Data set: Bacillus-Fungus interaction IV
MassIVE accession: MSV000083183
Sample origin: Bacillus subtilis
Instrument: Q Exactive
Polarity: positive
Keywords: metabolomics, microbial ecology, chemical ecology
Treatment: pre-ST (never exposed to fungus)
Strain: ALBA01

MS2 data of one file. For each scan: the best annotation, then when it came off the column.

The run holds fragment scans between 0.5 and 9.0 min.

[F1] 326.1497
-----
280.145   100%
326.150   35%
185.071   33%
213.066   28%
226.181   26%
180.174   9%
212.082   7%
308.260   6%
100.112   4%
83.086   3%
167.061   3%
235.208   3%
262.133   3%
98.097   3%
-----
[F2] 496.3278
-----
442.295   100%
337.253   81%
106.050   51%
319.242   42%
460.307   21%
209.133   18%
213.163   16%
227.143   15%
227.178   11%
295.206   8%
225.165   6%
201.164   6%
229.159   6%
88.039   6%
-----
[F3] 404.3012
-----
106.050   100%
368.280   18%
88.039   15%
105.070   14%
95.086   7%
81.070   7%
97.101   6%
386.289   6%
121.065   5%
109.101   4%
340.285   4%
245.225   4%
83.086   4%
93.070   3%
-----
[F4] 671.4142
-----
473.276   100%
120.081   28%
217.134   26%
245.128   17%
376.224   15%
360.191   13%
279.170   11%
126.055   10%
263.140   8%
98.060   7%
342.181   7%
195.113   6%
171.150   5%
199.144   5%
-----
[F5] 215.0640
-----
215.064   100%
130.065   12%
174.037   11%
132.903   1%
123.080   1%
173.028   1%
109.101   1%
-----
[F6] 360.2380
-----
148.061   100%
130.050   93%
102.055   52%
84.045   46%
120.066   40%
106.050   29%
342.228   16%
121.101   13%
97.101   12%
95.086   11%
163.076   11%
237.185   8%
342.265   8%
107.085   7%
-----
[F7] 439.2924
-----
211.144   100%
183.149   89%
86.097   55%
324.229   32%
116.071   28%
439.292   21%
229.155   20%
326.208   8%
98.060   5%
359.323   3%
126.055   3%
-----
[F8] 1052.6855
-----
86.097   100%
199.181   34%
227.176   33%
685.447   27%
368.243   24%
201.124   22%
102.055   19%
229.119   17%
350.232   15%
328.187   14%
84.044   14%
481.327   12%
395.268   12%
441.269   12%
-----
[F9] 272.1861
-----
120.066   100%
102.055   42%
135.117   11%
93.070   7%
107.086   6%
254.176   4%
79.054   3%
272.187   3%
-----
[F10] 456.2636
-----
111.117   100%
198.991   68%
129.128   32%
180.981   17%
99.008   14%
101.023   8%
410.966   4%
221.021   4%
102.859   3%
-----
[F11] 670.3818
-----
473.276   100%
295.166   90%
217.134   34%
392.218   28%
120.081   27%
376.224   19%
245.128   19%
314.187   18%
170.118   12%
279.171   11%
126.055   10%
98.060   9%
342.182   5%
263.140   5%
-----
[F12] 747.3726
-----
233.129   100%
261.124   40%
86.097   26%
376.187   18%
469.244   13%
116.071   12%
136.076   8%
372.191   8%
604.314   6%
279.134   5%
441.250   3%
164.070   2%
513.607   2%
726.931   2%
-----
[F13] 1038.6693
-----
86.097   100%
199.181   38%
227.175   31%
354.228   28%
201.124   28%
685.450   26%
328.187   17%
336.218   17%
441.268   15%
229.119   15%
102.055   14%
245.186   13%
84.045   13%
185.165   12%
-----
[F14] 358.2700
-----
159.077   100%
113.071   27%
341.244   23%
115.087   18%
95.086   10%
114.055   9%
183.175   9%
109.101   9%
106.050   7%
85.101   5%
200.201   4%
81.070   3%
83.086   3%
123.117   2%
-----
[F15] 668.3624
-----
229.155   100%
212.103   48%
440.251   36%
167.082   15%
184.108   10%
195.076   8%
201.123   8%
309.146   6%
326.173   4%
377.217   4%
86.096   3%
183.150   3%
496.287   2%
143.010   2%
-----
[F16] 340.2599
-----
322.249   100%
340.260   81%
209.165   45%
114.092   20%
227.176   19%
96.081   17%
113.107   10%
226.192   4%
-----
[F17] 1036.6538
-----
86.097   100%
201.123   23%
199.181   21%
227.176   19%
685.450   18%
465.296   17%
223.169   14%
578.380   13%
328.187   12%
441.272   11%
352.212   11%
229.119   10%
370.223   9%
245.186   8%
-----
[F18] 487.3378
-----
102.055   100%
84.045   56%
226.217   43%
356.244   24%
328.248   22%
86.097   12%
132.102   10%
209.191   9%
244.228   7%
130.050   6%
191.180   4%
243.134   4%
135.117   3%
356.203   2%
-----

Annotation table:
F1 (326.1497): Likely formula C18H19N3O3 ([M+H]+, ion C18H20N3O3+). tR 4.9 min.
Ranked candidates for C18H19N3O3 [M+H]+: CCC(C)C(NC(=O)c1cc2c(cn1)[nH]c1ccccc12)C(=O)O 0.05; CC(C)CC(NC(=O)c1nccc2c1[nH]c1ccccc12)C(=O)O (in silico) 0.04; CC(C)CC(NC(=O)c1cc2c(cn1)[nH]c1ccccc12)C(=O)O 0.03; not listed 0.88
Peak formulas, by exact mass: 100.112 C6H14N+; 185.071 C11H9N2O+ (loss of C7H11NO2); 212.082 C12H10N3O+ (loss of C6H10O2); 213.066 C12H9N2O2+ (loss of C6H11NO); 280.145 C17H18N3O+ (loss of CH2O2); 326.150 C18H20N3O3+ (precursor)
F2 (496.3278): C27H45NO7, seen as [M+H]+. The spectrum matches Ser-CA, CC(CCC(=O)NC(CO)C(=O)O)C1CCC2C3C(O)CC4CC(O)CCC4(C)C3CC(O)C12C (MSI level 2). tR 3.7 min.
Peak formulas, by exact mass: 88.039 C3H6NO2+; 106.050 C3H8NO3+; 201.164 C15H21+; 209.133 C16H17+; 213.163 C16H21+; 225.165 C17H21+; 227.143 C16H19O+; 229.159 C16H21O+; 319.242 C24H31+ (loss of C3H15NO7); 337.253 C24H33O+ (loss of C3H13NO6); 442.295 C27H40NO4+ (loss of 3 H2O); 460.307 C27H42NO5+ (loss of 2 H2O)
F3 (404.3012): Level 3: related to the [M+H]+ ion of Ser-C17:0, CCCCCCCCCCCCCCCCC(=O)NC(CO)C(=O)O, with +CH2O2 (+46.0055 Da). Likely C21H41NO6, observed as [M+H]+. The scaffold is a hypothesis. tR 4.4 min.
Peak formulas, by exact mass: 81.070 C6H9+; 83.086 C6H11+; 88.039 C3H6NO2+; 95.086 C7H11+; 97.101 C7H13+; 106.050 C3H8NO3+; 109.101 C8H13+; 340.285 C20H38NO3+ (loss of CH2O2 + H2O); 386.289 C21H40NO5+ (loss of H2O)
F4 (671.4142): Likely formula C35H54N6O7 ([M+H]+, ion C35H55N6O7+). Class: Polypeptides. tR 3.2 min.
Ranked candidates for C35H54N6O7 [M+H]+: CC(C)CC(NC(=O)C(Cc1ccccc1)NC(=O)C1CCCN1C(=O)C1CCCN1C(=O)C(NC(=O)C(N)C(C)C)C(C)C)C(=O)O 0.47; CCC(C)C(NC(=O)C(Cc1ccccc1)NC(=O)C1CCCN1C(=O)C1CCCN1C(=O)C(NC(=O)C(N)C(C)C)C(C)C)C(=O)O (in silico) 0.03; not listed 0.50
Peak formulas, by exact mass: 98.060 C5H8NO+; 120.081 C8H10N+; 126.055 C6H8NO2+; 171.150 C9H19N2O+; 195.113 C10H15N2O2+; 199.144 C10H19N2O2+; 217.134 C13H17N2O+; 245.128 C14H17N2O2+; 263.140 C14H19N2O3+; 279.170 C15H23N2O3+; 342.181 C19H24N3O3+; 360.191 C19H26N3O4+; 376.224 C20H30N3O4+; 473.276 C25H37N4O5+ (loss of C10H18N2O2)
F5 (215.0640): Ion formula C12H11N2S+; adduct and structure open. Class: Indoles and derivatives. tR 3.8 min.
Peak formulas, by exact mass: 130.065 C9H8N+ (loss of C3H3NS); 174.037 C10H8NS+ (loss of C2H3N); 215.064 C12H11N2S+ (precursor)
F6 (360.2380): Likely formula C18H33NO6 ([M+H]+, ion C18H34NO6+). tR 4.5 min.
Ranked candidates for C18H33NO6 [M+H]+: 3-hydroxytridecanoyl glutamic acid, CCCCCCCCCCC(O)CC(=O)NC(CCC(=O)O)C(=O)O (in silico) 0.12; not listed 0.88
Peak formulas, by exact mass: 84.045 C4H6NO+; 95.086 C7H11+; 97.101 C7H13+; 102.055 C4H8NO2+; 106.050 C3H8NO3+; 107.085 C8H11+; 120.066 C4H10NO3+; 121.101 C9H13+; 130.050 C5H8NO3+; 148.061 C5H10NO4+; 163.076 C10H11O2+ (loss of C8H23NO4); 237.185 C15H25O2+ (loss of C3H9NO4); 342.228 C18H32NO5+ (loss of H2O)
F7 (439.2924): Likely formula C22H38N4O5 ([M+H]+, ion C22H39N4O5+). tR 2.6 min.
Ranked candidates for C22H38N4O5 [M+H]+: CC(C)CC(N)C(=O)N1CCCC1C(=O)NC(CC(C)C)C(=O)N1CCCC1C(=O)O (in silico) 0.07; CCC(C)C(N)C(=O)N1CCCC1C(=O)NC(CC(C)C)C(=O)N1CCCC1C(=O)O (in silico) 0.04; CCC(C)C(NC(=O)C1CCCN1C(=O)C(N)CC(C)C)C(=O)N1CCCC1C(=O)O (in silico) 0.03; not listed 0.86
Peak formulas, by exact mass: 86.097 C5H12N+; 98.060 C5H8NO+; 116.071 C5H10NO2+; 183.149 C10H19N2O+; 211.144 C11H19N2O2+; 229.155 C11H21N2O3+; 324.229 C17H30N3O3+ (loss of C5H9NO2); 326.208 C16H28N3O4+ (loss of C6H11NO); 439.292 C22H39N4O5+ (precursor)
F8 (1052.6855): Level 3: related to the [M+H]+ ion of Surfactin B, CC(C)CCCCCCCCC1CC(=O)NC(CCC(=O)O)C(=O)NC(CC(C)C)C(=O)NC(CC(C)C)C(=O)NC(C(C)C)C(=O)NC(CC(=O)O)C(=O)NC(CC(C)C)C(=O)NC(CC(C)C)C(=O)O1, with +CH2O (+30.0106 Da). So [M+H]+ of C53H93N7O14. The link is tentative. tR 5.4 min.
Peak formulas, by exact mass: 84.044 C4H6NO+; 86.097 C5H12N+; 102.055 C4H8NO2+; 199.181 C11H23N2O+; 201.124 C9H17N2O3+; 227.176 C12H23N2O2+
F9 (272.1861): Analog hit: Thr-C9:0 | CCCCCCCCC(=O)NC(C(=O)O)C(C)O | [M+H]+ | delta +12.0000 | +C. That gives C14H25NO4 ([M+H]+). The scaffold is a hypothesis. tR 3.9 min.
Peak formulas, by exact mass: 79.054 C6H7+ (loss of C8H19NO4); 93.070 C7H9+ (loss of C7H17NO4); 102.055 C4H8NO2+ (loss of C10H18O2); 107.086 C8H11+ (loss of C6H15NO4); 120.066 C4H10NO3+ (loss of C10H16O); 135.117 C10H15+ (loss of C4H11NO4); 254.176 C14H24NO3+ (loss of H2O); 272.187 C14H26NO4+ (precursor)
F10 (456.2636): Likely formula C20H38O8S ([M+NH4]+, ion C20H42NO8S+). tR 4.2 min.
Peak formulas, by exact mass: 99.008 C4H3O3+; 101.023 C4H5O3+; 111.117 C8H15+; 129.128 C8H17O+; 180.981 C4H5O6S+; 198.991 C4H7O7S+
F11 (670.3818): Likely formula C35H51N5O8 ([M+H]+, ion C35H52N5O8+). Class: Polypeptides. tR 4.7 min.
Peak formulas, by exact mass: 98.060 C5H8NO+; 120.081 C8H10N+; 126.055 C6H8NO2+; 170.118 C9H16NO2+; 217.134 C13H17N2O+; 245.128 C14H17N2O2+; 263.140 C14H19N2O3+; 279.171 C15H23N2O3+; 295.166 C15H23N2O4+; 314.187 C18H24N3O2+; 342.182 C19H24N3O3+; 376.224 C20H30N3O4+; 392.218 C20H30N3O5+; 473.276 C25H37N4O5+ (loss of C10H15NO3)
F12 (747.3726): Likely formula C39H50N6O9 ([M+H]+, ion C39H51N6O9+). tR 3.3 min.
Ranked candidates for C39H50N6O9 [M+H]+: CC(C)CC(NC(=O)C(Cc1ccccc1)NC(=O)C1CCC(=O)N1)C(=O)N1CCCC1C(=O)NC(Cc1ccc(O)cc1)C(=O)N1CCCC1C(=O)O (in silico) 0.18; not listed 0.82
Peak formulas, by exact mass: 86.097 C5H12N+; 116.071 C5H10NO2+; 136.076 C8H10NO+; 233.129 C13H17N2O2+; 261.124 C14H17N2O3+; 372.191 C20H26N3O4+; 376.187 C19H26N3O5+; 604.314 C33H42N5O6+ (loss of C6H9NO3)
F13 (1038.6693): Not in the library, but it fragments like Surfactin B (CC(C)CCCCCCCCC1CC(=O)NC(CCC(=O)O)C(=O)NC(CC(C)C)C(=O)NC(CC(C)C)C(=O)NC(C(C)C)C(=O)NC(CC(=O)O)C(=O)NC(CC(C)C)C(=O)NC(CC(C)C)C(=O)O1) offset by +15.9949 = +O. Likely C52H91N7O14, observed as [M+H]+. Likely change: an extra oxygen (hydroxylated or oxidized form). Treat the relationship as a lead only. tR 5.3 min.
Peak formulas, by exact mass: 84.045 C4H6NO+; 86.097 C5H12N+; 102.055 C4H8NO2+; 185.165 C10H21N2O+; 199.181 C11H23N2O+; 201.124 C9H17N2O3+; 227.175 C12H23N2O2+; 245.186 C12H25N2O3+
F14 (358.2700): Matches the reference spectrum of Citrulline-C12:0. Formula C18H35N3O4, ion [M+H]+, structure CCCCCCCCCCCC(=O)NC(CCCNC(N)=O)C(=O)O. Chain, branch and double-bond positions are not determined. tR 4.5 min.
Peak formulas, by exact mass: 81.070 C6H9+; 83.086 C6H11+; 85.101 C6H13+; 95.086 C7H11+; 109.101 C8H13+; 113.071 C5H9N2O+; 114.055 C5H8NO2+; 115.087 C5H11N2O+; 123.117 C9H15+; 159.077 C6H11N2O3+ (loss of C12H25NO); 183.175 C12H23O+ (loss of C6H13N3O3); 200.201 C12H26NO+ (loss of C6H10N2O3); 341.244 C18H33N2O4+ (loss of NH3)
F15 (668.3624): Likely formula C30H49N7O10 ([M+H]+, ion C30H50N7O10+). tR 2.5 min.
Peak formulas, by exact mass: 167.082 C8H11N2O2+; 184.108 C8H14N3O2+; 195.076 C9H11N2O3+; 201.123 C9H17N2O3+; 212.103 C9H14N3O3+; 229.155 C11H21N2O3+; 440.251 C20H34N5O6+
F16 (340.2599): Ion formula C18H34N3O3+; adduct and structure open. tR 2.0 min.
Peak formulas, by exact mass: 96.081 C6H10N+; 113.107 C6H13N2+; 114.092 C6H12NO+; 209.165 C12H21N2O+ (loss of C6H13NO2); 226.192 C12H24N3O+ (loss of C6H10O2); 227.176 C12H23N2O2+ (loss of C6H11NO); 322.249 C18H32N3O2+ (loss of H2O); 340.260 C18H34N3O3+ (precursor)
F17 (1036.6538): Level 3: related to the [M+H]+ ion of Surfactin A, CC(C)CCCCCCCC1CC(=O)NC(CCC(=O)O)C(=O)NC(CC(C)C)C(=O)NC(CC(C)C)C(=O)NC(C(C)C)C(=O)NC(CC(=O)O)C(=O)NC(CC(C)C)C(=O)NC(CC(C)C)C(=O)O1, with +CO (+27.9949 Da). That gives C52H89N7O14 ([M+H]+). tR 5.5 min.
Peak formulas, by exact mass: 86.097 C5H12N+; 199.181 C11H23N2O+; 201.123 C9H17N2O3+; 223.169 C14H23O2+; 227.176 C12H23N2O2+; 229.119 C10H17N2O4+; 245.186 C12H25N2O3+
F18 (487.3378): Likely formula C25H46N2O7 ([M+H]+, ion C25H47N2O7+). Class: Carboxylic acids and derivatives. tR 5.1 min.
Ranked candidates for C25H46N2O7 [M+H]+: Gageotetrin A, CCC(C)CCCCCCCC(O)CC(=O)NC(CCC(=O)O)C(=O)NC(CC(C)C)C(=O)O 0.13; CCCCCCCCCCCC(O)CC(=O)NC(CCC(=O)O)C(=O)NC(CC(C)C)C(=O)O (in silico) 0.06; CCCCCCCCCCCC(O)CC(=O)NC(CCC(=O)O)C(=O)NC(C(=O)O)C(C)CC (in silico) 0.03; not listed 0.78
Peak formulas, by exact mass: 84.045 C4H6NO+; 86.097 C5H12N+; 102.055 C4H8NO2+; 130.050 C5H8NO3+; 132.102 C6H14NO2+; 191.180 C14H23+; 209.191 C14H25O+; 226.217 C14H28NO+; 243.134 C11H19N2O4+; 244.228 C14H30NO2+; 328.248 C18H34NO4+ (loss of C7H13NO3); 356.244 C19H34NO5+ (loss of C6H13NO2)
